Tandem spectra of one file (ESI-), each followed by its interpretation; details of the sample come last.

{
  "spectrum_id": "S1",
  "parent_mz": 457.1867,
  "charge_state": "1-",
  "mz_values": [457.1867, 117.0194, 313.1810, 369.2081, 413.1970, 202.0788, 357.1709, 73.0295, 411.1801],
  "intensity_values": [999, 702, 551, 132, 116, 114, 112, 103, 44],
  "ann": ["C25H29O8- precursor", "C4H5O4-", "C20H25O3-", "C23H29O4- loss of C2O4", "C24H29O6- loss of CO2", "", "C21H25O5-", "C3H5O2-", ""]
}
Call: Ion formula C25H29O8-; adduct and structure open.

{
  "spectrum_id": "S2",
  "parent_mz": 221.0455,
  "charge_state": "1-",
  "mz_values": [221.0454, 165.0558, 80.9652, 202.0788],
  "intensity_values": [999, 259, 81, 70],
  "ann": ["C11H9O5- precursor", "C9H9O3- loss of C2O2", "", ""]
}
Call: Ion formula C11H9O5-; adduct and structure open.

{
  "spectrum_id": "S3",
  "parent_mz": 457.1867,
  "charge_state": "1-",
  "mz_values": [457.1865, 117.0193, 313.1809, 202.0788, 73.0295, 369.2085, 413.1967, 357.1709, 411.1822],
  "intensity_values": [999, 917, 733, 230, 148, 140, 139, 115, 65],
  "ann": ["C25H29O8- precursor", "C4H5O4-", "C20H25O3-", "", "C3H5O2-", "", "C24H29O6- loss of CO2", "C21H25O5-", "C24H27O6- loss of CH2O2"]
}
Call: Ion formula C25H29O8-; adduct and structure open.

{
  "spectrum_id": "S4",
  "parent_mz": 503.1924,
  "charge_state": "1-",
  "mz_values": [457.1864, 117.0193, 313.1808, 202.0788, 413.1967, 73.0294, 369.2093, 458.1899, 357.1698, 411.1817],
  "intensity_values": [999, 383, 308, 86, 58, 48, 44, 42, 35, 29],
  "ann": ["C25H29O8- loss of CH2O2", "C4H5O4-", "C20H25O3-", "", "C24H29O6- loss of C2H2O4", "C3H5O2-", "", "", "", ""]
}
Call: Ion formula C26H31O10-; adduct and structure open.

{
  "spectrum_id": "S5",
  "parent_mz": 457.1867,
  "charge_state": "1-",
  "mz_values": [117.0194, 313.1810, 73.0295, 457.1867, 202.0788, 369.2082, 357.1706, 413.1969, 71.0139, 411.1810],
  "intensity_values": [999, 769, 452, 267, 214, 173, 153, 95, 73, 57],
  "ann": ["C4H5O4-", "C20H25O3-", "C3H5O2-", "C25H29O8- precursor", "", "C23H29O4- loss of C2O4", "C21H25O5-", "C24H29O6- loss of CO2", "C3H3O2-", "C24H27O6- loss of CH2O2"]
}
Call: Ion formula C25H29O8-; adduct and structure open.

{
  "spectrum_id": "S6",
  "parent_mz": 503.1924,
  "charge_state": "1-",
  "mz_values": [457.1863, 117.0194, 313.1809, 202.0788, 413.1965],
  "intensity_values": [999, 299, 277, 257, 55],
  "ann": ["C25H29O8- loss of CH2O2", "C4H5O4-", "C20H25O3-", "", "C24H29O6- loss of C2H2O4"]
}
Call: Ion formula C26H31O10-; adduct and structure open.

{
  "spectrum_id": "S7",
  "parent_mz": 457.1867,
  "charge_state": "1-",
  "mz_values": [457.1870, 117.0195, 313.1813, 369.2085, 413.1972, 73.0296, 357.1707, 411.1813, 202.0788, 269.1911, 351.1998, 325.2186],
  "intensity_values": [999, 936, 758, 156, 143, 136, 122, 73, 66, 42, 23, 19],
  "ann": ["C25H29O8- precursor", "C4H5O4-", "C20H25O3-", "", "C24H29O6- loss of CO2", "C3H5O2-", "C21H25O5-", "C24H27O6- loss of CH2O2", "", "C19H25O-", "", ""]
}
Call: Ion formula C25H29O8-; adduct and structure open.

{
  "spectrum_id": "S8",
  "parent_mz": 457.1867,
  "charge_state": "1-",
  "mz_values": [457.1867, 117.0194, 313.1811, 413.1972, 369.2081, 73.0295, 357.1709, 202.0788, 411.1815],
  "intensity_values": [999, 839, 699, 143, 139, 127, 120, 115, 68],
  "ann": ["C25H29O8- precursor", "C4H5O4-", "C20H25O3-", "C24H29O6- loss of CO2", "C23H29O4- loss of C2O4", "C3H5O2-", "C21H25O5-", "", "C24H27O6- loss of CH2O2"]
}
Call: Ion formula C25H29O8-; adduct and structure open.

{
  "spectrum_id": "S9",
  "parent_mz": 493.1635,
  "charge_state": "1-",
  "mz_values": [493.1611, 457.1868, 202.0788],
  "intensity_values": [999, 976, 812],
  "ann": ["C25H30ClO8- precursor", "C25H29O8- loss of HCl", ""]
}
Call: Ion formula C25H30ClO8-; adduct and structure open.

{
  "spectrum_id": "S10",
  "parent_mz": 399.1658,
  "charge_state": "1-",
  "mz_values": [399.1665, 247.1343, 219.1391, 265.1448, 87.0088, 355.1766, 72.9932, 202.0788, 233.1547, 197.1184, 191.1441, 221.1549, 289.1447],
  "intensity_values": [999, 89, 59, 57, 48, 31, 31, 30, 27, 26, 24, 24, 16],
  "ann": ["C19H27O9- precursor", "C15H19O3-", "C14H19O2-", "C15H21O4-", "C3H3O3-", "C18H27O7- loss of CO2", "C2HO3-", "", "C15H21O2-", "C11H17O3-", "C13H19O-", "C14H21O2-", "C17H21O4-"]
}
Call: Tentative composition C19H27O9-. This ion alone may not settle the call.

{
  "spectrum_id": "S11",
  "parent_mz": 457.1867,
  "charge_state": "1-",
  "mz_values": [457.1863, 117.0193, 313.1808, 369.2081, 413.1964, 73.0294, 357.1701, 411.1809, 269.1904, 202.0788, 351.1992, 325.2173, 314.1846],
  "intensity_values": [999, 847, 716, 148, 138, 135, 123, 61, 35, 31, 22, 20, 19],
  "ann": ["C25H29O8- precursor", "C4H5O4-", "C20H25O3-", "C23H29O4- loss of C2O4", "C24H29O6- loss of CO2", "C3H5O2-", "C21H25O5-", "C24H27O6- loss of CH2O2", "C19H25O-", "", "", "", ""]
}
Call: Ion formula C25H29O8-; adduct and structure open.

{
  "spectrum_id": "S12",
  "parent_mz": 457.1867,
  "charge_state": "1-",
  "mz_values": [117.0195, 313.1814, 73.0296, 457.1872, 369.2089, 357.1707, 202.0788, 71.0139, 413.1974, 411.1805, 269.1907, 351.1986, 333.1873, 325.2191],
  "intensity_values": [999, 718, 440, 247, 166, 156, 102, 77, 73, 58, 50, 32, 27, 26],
  "ann": ["C4H5O4-", "C20H25O3-", "C3H5O2-", "C25H29O8- precursor", "", "C21H25O5-", "", "C3H3O2-", "C24H29O6- loss of CO2", "C24H27O6- loss of CH2O2", "C19H25O-", "", "", ""]
}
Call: Ion formula C25H29O8-; adduct and structure open.

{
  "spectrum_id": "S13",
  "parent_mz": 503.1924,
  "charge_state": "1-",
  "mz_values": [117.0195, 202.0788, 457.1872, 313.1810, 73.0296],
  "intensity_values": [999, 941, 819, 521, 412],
  "ann": ["C4H5O4-", "", "C25H29O8- loss of CH2O2", "C20H25O3-", "C3H5O2-"]
}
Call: Ion formula C26H31O10-; adduct and structure open.

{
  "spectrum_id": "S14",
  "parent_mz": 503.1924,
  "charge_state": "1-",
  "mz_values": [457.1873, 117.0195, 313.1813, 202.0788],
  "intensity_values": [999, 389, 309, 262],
  "ann": ["C25H29O8- loss of CH2O2", "C4H5O4-", "C20H25O3-", ""]
}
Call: Ion formula C26H31O10-; adduct and structure open.

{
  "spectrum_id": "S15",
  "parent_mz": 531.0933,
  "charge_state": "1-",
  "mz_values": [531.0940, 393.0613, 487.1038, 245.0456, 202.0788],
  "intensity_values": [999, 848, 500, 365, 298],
  "ann": ["C28H19O11- precursor", "C21H13O8-", "C27H19O9- loss of CO2", "C13H9O5-", ""]
}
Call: Ion C28H19O11-, likely [M-H]- of C28H20O11; structure open.

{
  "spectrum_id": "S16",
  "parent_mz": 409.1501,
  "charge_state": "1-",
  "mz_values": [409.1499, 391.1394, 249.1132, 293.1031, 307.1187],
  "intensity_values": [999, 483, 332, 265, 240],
  "ann": ["C20H25O9- precursor", "C20H23O8- loss of H2O", "C14H17O4-", "C15H17O6-", "C16H19O6-"]
}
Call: Ion formula C20H25O9-; adduct and structure open.

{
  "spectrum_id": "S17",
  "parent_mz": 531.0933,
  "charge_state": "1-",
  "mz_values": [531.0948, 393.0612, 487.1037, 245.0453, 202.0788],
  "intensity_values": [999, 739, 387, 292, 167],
  "ann": ["C28H19O11- precursor", "C21H13O8-", "C27H19O9- loss of CO2", "C13H9O5-", ""]
}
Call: Ion C28H19O11-, likely [M-H]- of C28H20O11; structure open.

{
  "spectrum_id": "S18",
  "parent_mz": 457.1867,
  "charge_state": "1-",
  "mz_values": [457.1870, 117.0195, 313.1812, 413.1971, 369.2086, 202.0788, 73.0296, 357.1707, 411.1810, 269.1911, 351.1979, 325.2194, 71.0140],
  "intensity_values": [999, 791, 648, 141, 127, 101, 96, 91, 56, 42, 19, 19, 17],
  "ann": ["C25H29O8- precursor", "C4H5O4-", "C20H25O3-", "C24H29O6- loss of CO2", "", "", "C3H5O2-", "C21H25O5-", "C24H27O6- loss of CH2O2", "C19H25O-", "", "", ""]
}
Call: Ion formula C25H29O8-; adduct and structure open.

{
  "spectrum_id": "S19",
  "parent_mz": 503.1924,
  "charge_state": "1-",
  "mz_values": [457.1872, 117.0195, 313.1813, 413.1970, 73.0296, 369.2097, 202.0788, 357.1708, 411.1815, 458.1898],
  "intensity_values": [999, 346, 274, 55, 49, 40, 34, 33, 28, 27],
  "ann": ["C25H29O8- loss of CH2O2", "C4H5O4-", "C20H25O3-", "C24H29O6- loss of C2H2O4", "C3H5O2-", "", "", "", "", ""]
}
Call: Ion formula C26H31O10-; adduct and structure open.

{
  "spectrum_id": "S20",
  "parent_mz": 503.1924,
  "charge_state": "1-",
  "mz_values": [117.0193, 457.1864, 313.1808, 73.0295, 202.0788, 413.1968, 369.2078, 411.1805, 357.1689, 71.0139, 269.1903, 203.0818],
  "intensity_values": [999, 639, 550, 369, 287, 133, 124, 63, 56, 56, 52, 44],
  "ann": ["C4H5O4-", "C25H29O8- loss of CH2O2", "C20H25O3-", "C3H5O2-", "", "C24H29O6- loss of C2H2O4", "C23H29O4-", "C24H27O6- loss of C2H4O4", "", "C3H3O2-", "C19H25O-", ""]
}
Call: Ion formula C26H31O10-; adduct and structure open.
